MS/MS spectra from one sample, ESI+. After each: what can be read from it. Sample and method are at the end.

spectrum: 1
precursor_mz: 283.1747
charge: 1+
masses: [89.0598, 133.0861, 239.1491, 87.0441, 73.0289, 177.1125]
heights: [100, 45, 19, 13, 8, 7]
ion: ["C4H9O2+ (*CCOCCO)", "C6H13O3+ (*CCOCCOCCO)", "C10H23O6+ (loss of C2H4O)", "C4H7O2+", null, "C8H17O4+ (*CCOCCOCCOCCO)"]
Interpretation: Level 2: Hexaethylene glycol | C12H26O7 | [M+H]+ | OCCOCCOCCOCCOCCOCCO. It comes off at 4 s.

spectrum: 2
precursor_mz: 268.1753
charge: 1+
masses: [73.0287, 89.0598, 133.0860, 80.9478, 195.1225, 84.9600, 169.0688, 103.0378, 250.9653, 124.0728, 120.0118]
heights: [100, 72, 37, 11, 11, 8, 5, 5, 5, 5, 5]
ion: ["C3H5O2+", "C4H9O2+", "C6H13O3+", null, "C8H19O5+ (loss of C3H7NO)", null, null, null, null, null, null]
Interpretation: Likely formula C11H22O6 ([M+NH4]+, ion C11H26NO6+). It comes off at 7 s.
Candidates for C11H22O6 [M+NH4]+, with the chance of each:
CCOCCOCCOCCOCCOC=O (in silico) 10%
3-[2-[2-[2-(2-hydroxyethoxy)ethoxy]ethoxy]ethoxy]propanal, O=CCCOCCOCCOCCOCCO 9%
2-[2-[2-[2-(oxiran-2-ylmethoxy)ethoxy]ethoxy]ethoxy]ethanol, OCCOCCOCCOCCOCC1CO1 4%
none of these 77%

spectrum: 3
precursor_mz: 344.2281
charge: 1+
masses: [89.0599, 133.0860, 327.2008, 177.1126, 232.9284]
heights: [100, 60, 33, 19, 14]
ion: ["C4H9O2+ (*CCOCCO)", "C6H13O3+ (*CCOCCOCCO)", "C14H31O8+ (loss of NH3)", "C8H17O4+ (*CCOCCOCCOCCO)", null]
Interpretation: Best structure, with high confidence: heptaethylene glycol, OCCOCCOCCOCCOCCOCCOCCO (C14H30O8, [M+NH4]+). Class: Organooxygen compounds. It comes off at 8 s.
Candidates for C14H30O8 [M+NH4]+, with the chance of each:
heptaethylene glycol, OCCOCCOCCOCCOCCOCCOCCO 95%
none of these 5%

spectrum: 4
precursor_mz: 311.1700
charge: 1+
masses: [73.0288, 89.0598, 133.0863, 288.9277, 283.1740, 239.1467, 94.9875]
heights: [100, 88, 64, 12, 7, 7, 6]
ion: ["C3H5O2+", "C4H9O2+", "C6H13O3+", null, "C12H27O7+ (loss of CO)", null, null]
Interpretation: Likely formula C13H26O8 ([M+H]+, ion C13H27O8+). It comes off at 18 s.
Candidates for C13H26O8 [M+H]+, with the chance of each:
O=COCCOCCOCCOCCOCCOCCO 58%
O=C(O)CCOCCOCCOCCOCCOCCO 3%
none of these 39%

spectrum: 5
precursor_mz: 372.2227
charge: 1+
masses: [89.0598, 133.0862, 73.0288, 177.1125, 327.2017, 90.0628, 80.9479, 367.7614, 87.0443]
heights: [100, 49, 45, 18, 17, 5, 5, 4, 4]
ion: ["C4H9O2+", "C6H13O3+", "C3H5O2+", "C8H17O4+", "C14H31O8+ (loss of CH3NO)", null, null, null, "C4H7O2+"]
Interpretation: Likely formula C15H30O9 ([M+NH4]+, ion C15H34NO9+). Class: Carboxylic acids and derivatives. It comes off at 19 s.
Candidates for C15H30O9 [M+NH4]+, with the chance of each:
O=COCCOCCOCCOCCOCCOCCOCCO (in silico) 22%
O=C(O)CCOCCOCCOCCOCCOCCOCCO 5%
none of these 73%

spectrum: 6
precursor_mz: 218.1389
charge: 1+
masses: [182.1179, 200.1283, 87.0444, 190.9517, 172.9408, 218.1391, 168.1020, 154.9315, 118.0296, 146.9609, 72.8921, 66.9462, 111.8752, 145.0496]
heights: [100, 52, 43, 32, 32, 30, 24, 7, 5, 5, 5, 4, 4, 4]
ion: ["C10H16NO2+ (loss of 2 H2O)", "C10H18NO3+ (loss of H2O)", "C4H7O2+", null, null, "C10H20NO4+ precursor", "C9H14NO2+ (loss of CH6O2)", null, null, null, null, null, null, "C6H9O4+ (loss of C4H11N)"]
Interpretation: The ion is C10H20NO4+. It comes off at 21 s.

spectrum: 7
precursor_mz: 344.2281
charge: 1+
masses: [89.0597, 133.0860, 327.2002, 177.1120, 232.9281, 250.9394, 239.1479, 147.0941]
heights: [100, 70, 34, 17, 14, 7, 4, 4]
ion: ["C4H9O2+ (*CCOCCO)", "C6H13O3+ (*CCOCCOCCO)", "C14H31O8+ (loss of NH3)", "C8H17O4+ (*CCOCCOCCOCCO)", null, null, "C10H23O6+ (*OCCOCCOCCOCCOCCO)", null]
Interpretation: Best structure, with high confidence: heptaethylene glycol, OCCOCCOCCOCCOCCOCCOCCO (C14H30O8, [M+NH4]+). Class: Organooxygen compounds. It comes off at 29 s.
Candidates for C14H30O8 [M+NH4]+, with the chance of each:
heptaethylene glycol, OCCOCCOCCOCCOCCOCCOCCO 95%
none of these 5%

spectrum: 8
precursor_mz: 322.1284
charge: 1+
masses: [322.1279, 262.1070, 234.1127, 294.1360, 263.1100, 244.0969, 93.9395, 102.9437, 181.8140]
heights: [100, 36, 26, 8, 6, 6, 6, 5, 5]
ion: ["C16H20NO6+ precursor", "C14H16NO4+ (loss of C2H4O2)", "C13H16NO3+ (loss of C3H4O3)", null, null, "C14H14NO3+ (loss of C2H6O3)", null, null, null]
Interpretation: Likely formula C16H19NO6 ([M+H]+, ion C16H20NO6+). It comes off at 30 s.

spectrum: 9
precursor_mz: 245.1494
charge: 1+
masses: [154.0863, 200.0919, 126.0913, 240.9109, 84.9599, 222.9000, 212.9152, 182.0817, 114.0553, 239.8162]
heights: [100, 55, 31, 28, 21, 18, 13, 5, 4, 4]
ion: ["C8H12NO2+ (loss of C3H9NO2)", "C9H14NO4+ (loss of C2H7N)", "C7H12NO+", null, null, null, null, "C9H12NO3+ (loss of C2H9NO)", "C5H8NO2+", null]
Interpretation: The ion is C11H21N2O4+. It comes off at 37 s.

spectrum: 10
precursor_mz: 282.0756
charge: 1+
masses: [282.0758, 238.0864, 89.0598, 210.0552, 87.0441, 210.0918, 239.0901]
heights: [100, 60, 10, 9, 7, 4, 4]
ion: ["C16H12NO4+ precursor", "C15H12NO2+ (loss of CO2)", null, "C13H8NO2+ (loss of C3H4O2)", null, "C14H12NO+ (loss of C2O3)", null]
Interpretation: Tentative composition C16H12NO4+. It comes off at 40 s.

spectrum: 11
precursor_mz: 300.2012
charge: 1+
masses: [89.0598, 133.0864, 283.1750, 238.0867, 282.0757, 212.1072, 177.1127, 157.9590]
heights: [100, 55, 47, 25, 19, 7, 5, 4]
ion: ["C4H9O2+ (*CCOCCO)", "C6H13O3+ (*CCOCCOCCO)", "C12H27O7+ (loss of NH3)", null, null, null, null, null]
Interpretation: Best structure, with high confidence: Hexaethylene glycol, OCCOCCOCCOCCOCCOCCO (C12H26O7, [M+NH4]+). Class: Organooxygen compounds. It comes off at 51 s.
Candidates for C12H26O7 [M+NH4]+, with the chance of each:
Hexaethylene glycol, OCCOCCOCCOCCOCCOCCO 90%
none of these 10%

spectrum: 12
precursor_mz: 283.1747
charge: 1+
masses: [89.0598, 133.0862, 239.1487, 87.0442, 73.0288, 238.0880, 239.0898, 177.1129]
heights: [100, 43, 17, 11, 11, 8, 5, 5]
ion: ["C4H9O2+ (*CCOCCO)", "C6H13O3+ (*CCOCCOCCO)", "C10H23O6+ (loss of C2H4O)", "C4H7O2+", null, null, null, "C8H17O4+ (*CCOCCOCCOCCO)"]
Interpretation: Level 2: Hexaethylene glycol | C12H26O7 | [M+H]+ | OCCOCCOCCOCCOCCOCCO Co-elutes with scan 11, which gives this ion as a fragment: possibly formed in the source. It comes off at 53 s.

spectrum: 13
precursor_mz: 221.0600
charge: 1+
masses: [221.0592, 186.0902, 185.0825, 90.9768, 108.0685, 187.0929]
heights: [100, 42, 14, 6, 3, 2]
ion: ["C10H10ClN4+ precursor", "C10H10N4+•", "C10H9N4+ (loss of HCl)", null, null, null]
Interpretation: Likely formula C10H9ClN4 ([M+H]+, ion C10H10ClN4+). It comes off at 54 s.
Candidates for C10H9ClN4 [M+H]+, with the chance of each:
4-N-(6-chloropyridazin-3-yl)benzene-1,4-diamine, Nc1ccc(Nc2ccc(Cl)nn2)cc1 21%
4-N-(5-chloropyrimidin-2-yl)benzene-1,4-diamine, Nc1ccc(Nc2ncc(Cl)cn2)cc1 4%
Nc1ccc(Nc2nccc(Cl)n2)cc1 (in silico) 3%
none of these 72%

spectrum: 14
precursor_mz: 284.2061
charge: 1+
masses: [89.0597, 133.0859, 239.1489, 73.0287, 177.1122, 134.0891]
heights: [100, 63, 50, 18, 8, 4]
ion: ["C4H9O2+", "C6H13O3+", "C10H23O6+ (loss of C2H7N)", "C3H5O2+", null, null]
Interpretation: Likely formula C12H26O6 ([M+NH4]+, ion C12H30NO6+). Class: Organooxygen compounds. It comes off at 59 s.
Candidates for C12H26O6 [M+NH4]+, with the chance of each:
3,6,9,12,15-Pentaoxaheptadecan-1-ol, CCOCCOCCOCCOCCOCCO 54%
none of these 46%

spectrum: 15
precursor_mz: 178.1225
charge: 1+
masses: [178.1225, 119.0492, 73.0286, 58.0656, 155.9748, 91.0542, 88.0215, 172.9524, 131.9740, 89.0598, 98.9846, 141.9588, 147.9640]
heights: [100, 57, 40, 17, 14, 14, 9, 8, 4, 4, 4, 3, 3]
ion: ["C11H16NO+ precursor", "C8H7O+ (loss of C3H9N)", null, "C3H8N+", null, "C7H7+ (loss of C4H9NO)", null, null, null, null, null, null, null]
Interpretation: The ion is C11H16NO+. It comes off at 76 s.
Candidates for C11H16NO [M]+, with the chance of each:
trimethyl(phenacyl)azanium, C[N+](C)(C)CC(=O)c1ccccc1 40%
(2-formylphenyl)methyl-trimethylazanium, C[N+](C)(C)Cc1ccccc1C=O 14%
(3-formylphenyl)methyl-trimethylazanium, C[N+](C)(C)Cc1cccc(C=O)c1 10%
(4-formylphenyl)methyl-trimethylazanium, C[N+](C)(C)Cc1ccc(C=O)cc1 3%
none of these 33%

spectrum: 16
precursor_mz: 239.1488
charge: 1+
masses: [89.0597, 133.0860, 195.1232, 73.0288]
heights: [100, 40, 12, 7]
ion: ["C4H9O2+", "C6H13O3+", "C8H19O5+ (loss of C2H4O)", "C3H5O2+"]
Interpretation: The ion is C10H23O6+. Class: Organooxygen compounds. It comes off at 78 s.

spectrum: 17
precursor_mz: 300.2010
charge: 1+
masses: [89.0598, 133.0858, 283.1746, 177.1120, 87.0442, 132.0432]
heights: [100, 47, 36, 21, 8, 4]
ion: ["C4H9O2+ (*CCOCCO)", "C6H13O3+ (*CCOCCOCCO)", "C12H27O7+ (loss of NH3)", null, "C4H7O2+", null]
Interpretation: Best structure, with high confidence: Hexaethylene glycol, OCCOCCOCCOCCOCCOCCO (C12H26O7, [M+NH4]+). Class: Organooxygen compounds. It comes off at 78 s.
Candidates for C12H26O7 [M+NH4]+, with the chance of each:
Hexaethylene glycol, OCCOCCOCCOCCOCCOCCO 94%
none of these 6%

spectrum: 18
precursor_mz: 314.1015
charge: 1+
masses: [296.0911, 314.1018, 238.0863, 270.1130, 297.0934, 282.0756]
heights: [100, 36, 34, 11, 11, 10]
ion: ["C17H14NO4+ (loss of H2O)", "C17H16NO5+ precursor", "C15H12NO2+ (loss of C2H4O3)", "C16H16NO3+ (loss of CO2)", null, "C16H12NO4+ (loss of CH4O)"]
Interpretation: Likely formula C17H15NO5 ([M+H]+, ion C17H16NO5+). It comes off at 91 s.

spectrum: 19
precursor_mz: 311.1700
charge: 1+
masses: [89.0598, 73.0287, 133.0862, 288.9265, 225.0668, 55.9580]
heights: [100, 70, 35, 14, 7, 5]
ion: ["C4H9O2+", "C3H5O2+", "C6H13O3+", null, null, null]
Interpretation: Likely formula C13H26O8 ([M+H]+, ion C13H27O8+). Class: Carboxylic acids and derivatives. It comes off at 95 s.
Candidates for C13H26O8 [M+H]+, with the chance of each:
O=COCCOCCOCCOCCOCCOCCO 58%
O=C(O)CCOCCOCCOCCOCCOCCO 3%
none of these 39%

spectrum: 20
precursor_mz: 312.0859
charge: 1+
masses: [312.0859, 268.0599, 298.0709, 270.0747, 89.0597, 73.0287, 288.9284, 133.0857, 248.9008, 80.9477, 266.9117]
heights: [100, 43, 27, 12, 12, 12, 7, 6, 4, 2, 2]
ion: ["C17H14NO5+ precursor", "C15H10NO4+ (loss of C2H4O)", "C16H12NO5+ (loss of CH2)", "C15H12NO4+ (loss of C2H2O)", null, "C3H5O2+", null, null, null, null, null]
Interpretation: Formula only (level 4): C17H13NO5, [M+H]+. It comes off at 99 s.

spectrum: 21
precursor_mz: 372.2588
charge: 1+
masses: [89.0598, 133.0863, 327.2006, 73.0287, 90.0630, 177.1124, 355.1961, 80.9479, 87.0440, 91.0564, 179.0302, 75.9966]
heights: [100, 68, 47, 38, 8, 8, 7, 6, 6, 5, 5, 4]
ion: ["C4H9O2+", "C6H13O3+", "C14H31O8+ (loss of C2H7N)", "C3H5O2+", null, "C8H17O4+", null, null, "C4H7O2+", null, null, null]
Interpretation: Likely formula C16H34O8 ([M+NH4]+, ion C16H38NO8+). Class: Organooxygen compounds. It comes off at 102 s.
Candidates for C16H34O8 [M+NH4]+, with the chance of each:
CCOCCOCCOCCOCCOCCOCCOCCO 30%
none of these 70%

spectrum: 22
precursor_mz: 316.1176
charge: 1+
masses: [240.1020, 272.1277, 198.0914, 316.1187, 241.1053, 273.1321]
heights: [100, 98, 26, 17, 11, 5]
ion: ["C15H14NO2+ (loss of C2H4O3)", "C16H18NO3+ (loss of CO2)", "C13H12NO+", "C17H18NO5+ precursor", null, null]
Interpretation: Tentative composition C17H18NO5+. It comes off at 103 s.

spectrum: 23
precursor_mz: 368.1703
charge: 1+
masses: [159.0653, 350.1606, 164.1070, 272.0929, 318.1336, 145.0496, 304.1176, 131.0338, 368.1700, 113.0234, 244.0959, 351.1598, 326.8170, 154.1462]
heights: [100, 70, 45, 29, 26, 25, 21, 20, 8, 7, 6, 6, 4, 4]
ion: ["C7H11O4+", "C18H24NO6+ (loss of H2O)", "C10H14NO+", "C15H14NO4+ (loss of C3H12O3)", "C17H20NO5+ (loss of CH6O2)", "C6H9O4+", "C16H18NO5+ (loss of C2H8O2)", "C5H7O4+", "C18H26NO7+ precursor", "C5H5O3+", null, null, null, null]
Interpretation: Likely formula C18H25NO7 ([M+H]+, ion C18H26NO7+). It comes off at 104 s.

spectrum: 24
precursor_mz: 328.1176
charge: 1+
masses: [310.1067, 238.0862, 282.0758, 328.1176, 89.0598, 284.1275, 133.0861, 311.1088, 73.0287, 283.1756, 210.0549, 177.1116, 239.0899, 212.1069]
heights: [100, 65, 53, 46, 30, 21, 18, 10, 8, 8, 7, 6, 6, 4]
ion: ["C18H16NO4+ (loss of H2O)", "C15H12NO2+ (loss of C3H6O3)", "C16H12NO4+ (loss of C2H6O)", "C18H18NO5+ precursor", null, "C17H18NO3+ (loss of CO2)", null, null, "C3H5O2+", null, "C13H8NO2+", null, null, "C14H14NO+"]
Interpretation: Likely formula C18H17NO5 ([M+H]+, ion C18H18NO5+). It comes off at 107 s.

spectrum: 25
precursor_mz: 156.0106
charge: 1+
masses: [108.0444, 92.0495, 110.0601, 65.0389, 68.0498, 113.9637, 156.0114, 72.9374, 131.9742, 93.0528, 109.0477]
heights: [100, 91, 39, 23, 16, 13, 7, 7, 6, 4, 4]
ion: ["C6H6NO+ (loss of OS)", "C6H6N+ (*c1ccc(N)cc1)", null, "C5H5+ (loss of CHNO2S)", "C4H6N+ (loss of C2O2S)", "C3NO2S+ (loss of C3H6)", "C6H6NO2S+ precursor", null, null, null, null]
Interpretation: Best structure, with high confidence: Sulfanilic acid, Nc1ccc(S(=O)(=O)O)cc1 (C6H7NO3S, [M+H-H2O]+). Class: Benzene and substituted derivatives. It comes off at 114 s.
Candidates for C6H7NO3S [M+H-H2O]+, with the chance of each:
Sulfanilic acid, Nc1ccc(S(=O)(=O)O)cc1 98%
none of these 2%

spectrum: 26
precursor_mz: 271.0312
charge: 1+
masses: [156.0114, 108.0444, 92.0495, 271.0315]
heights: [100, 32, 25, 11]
ion: ["C6H6NO2S+ (*S(=O)(=O)c1ccc(N)cc1)", "C6H6NO+", "C6H6N+ (*c1ccc(N)cc1)", "C9H11N4O2S2+ precursor"]
Interpretation: Neutral formula C9H10N4O2S2 ([M+H]+); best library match sulfamethizole, SMILES c1cc(S(=O)(=O)Nc2nnc(C)s2)ccc1N. It comes off at 115 s.

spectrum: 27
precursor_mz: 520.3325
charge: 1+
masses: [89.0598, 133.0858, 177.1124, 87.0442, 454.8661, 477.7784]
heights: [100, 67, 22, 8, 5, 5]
ion: ["C4H9O2+ (*CCOCCO)", "C6H13O3+ (*CCOCCOCCO)", "C8H17O4+ (*CCOCCOCCOCCO)", "C4H7O2+", null, null]
Interpretation: Best structure, with high confidence: undecaethylene glycol, OCCOCCOCCOCCOCCOCCOCCOCCOCCOCCOCCO (C22H46O12, [M+NH4]+). It comes off at 123 s.
Candidates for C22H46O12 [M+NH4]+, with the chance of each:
undecaethylene glycol, OCCOCCOCCOCCOCCOCCOCCOCCOCCOCCOCCO 95%
none of these 5%

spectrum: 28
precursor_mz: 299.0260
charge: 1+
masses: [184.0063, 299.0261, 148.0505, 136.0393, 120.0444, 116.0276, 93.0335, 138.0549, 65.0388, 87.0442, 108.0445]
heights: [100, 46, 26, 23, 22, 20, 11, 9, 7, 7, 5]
ion: ["C7H6NO3S+", "C10H11N4O3S2+ precursor", "C7H6N3O+", "C7H6NO2+", "C7H6NO+", "C3H6N3S+", "C6H5O+", "C7H8NO2+", "C5H5+", null, "C6H6NO+"]
Interpretation: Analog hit: sulfamethizole | Cc1nnc(NS(=O)(=O)c2ccc(N)cc2)s1 | [M+H]+ | delta +27.9949 | +CO. (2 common, 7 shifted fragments) Likely C10H10N4O3S2, observed as [M+H]+. The link is tentative. It comes off at 123 s.

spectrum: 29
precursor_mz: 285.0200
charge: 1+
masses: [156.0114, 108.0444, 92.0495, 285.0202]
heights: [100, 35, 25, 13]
ion: ["C6H6NO2S+ (*S(=O)(=O)c1ccc(N)cc1)", "C6H6NO+", "C6H6N+ (*c1ccc(N)cc1)", "C10H10ClN4O2S+ precursor"]
Interpretation: Sulfachloropyridazine, C10H9ClN4O2S, [M+H]+, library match (level 2). SMILES Nc1ccc(S(=O)(=O)Nc2ccc(Cl)nn2)cc1. Compound class: Benzenoids > Benzene and substituted derivatives. It comes off at 129 s.

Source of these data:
Instrument: Q Exactive
Preparation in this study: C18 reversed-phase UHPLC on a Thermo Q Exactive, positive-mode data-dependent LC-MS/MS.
This injection: method: C18 reversed-phase UHPLC, Q Exactive, positive mode; material: standard mix; run type: standard
Study: EMP 500 Metabolomics
